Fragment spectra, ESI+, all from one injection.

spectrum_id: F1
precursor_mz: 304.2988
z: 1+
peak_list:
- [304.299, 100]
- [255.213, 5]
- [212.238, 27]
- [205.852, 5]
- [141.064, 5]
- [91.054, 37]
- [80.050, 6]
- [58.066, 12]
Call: Benzododecinium, CCCCCCCCCCCC[N+](C)(C)Cc1ccccc1 or a close isomer (C21H38N, [M]+). Class: Benzene and substituted derivatives. Estimated probability 0.93. Retention time: 357 s.
Peak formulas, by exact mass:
- 58.066 C3H8N+
- 80.050 C5H6N+
- 91.054 C7H7+
- 212.238 C14H30N+ (loss of C7H8)
- 304.299 C21H38N+ (precursor)
Chance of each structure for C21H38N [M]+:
- Benzododecinium, CCCCCCCCCCCC[N+](C)(C)Cc1ccccc1, p=0.47
- not listed, p=0.53

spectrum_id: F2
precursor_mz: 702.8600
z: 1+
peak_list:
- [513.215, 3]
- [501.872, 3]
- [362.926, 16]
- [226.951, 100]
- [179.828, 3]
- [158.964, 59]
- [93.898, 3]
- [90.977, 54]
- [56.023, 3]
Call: Unknown. Retention time: 351 s.

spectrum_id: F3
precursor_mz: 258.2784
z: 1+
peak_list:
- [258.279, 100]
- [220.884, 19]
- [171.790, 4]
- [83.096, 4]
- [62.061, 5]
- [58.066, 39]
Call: The ion is C16H36NO+. Estimated probability 0.99. Retention time: 353 s.
Peak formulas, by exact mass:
- 58.066 C3H8N+
- 62.061 C2H8NO+
- 258.279 C16H36NO+ (precursor)

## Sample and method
Acquired on: Q Exactive
Method: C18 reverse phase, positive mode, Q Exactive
Run type: blank
Study: ONR Primary - Stool
Repository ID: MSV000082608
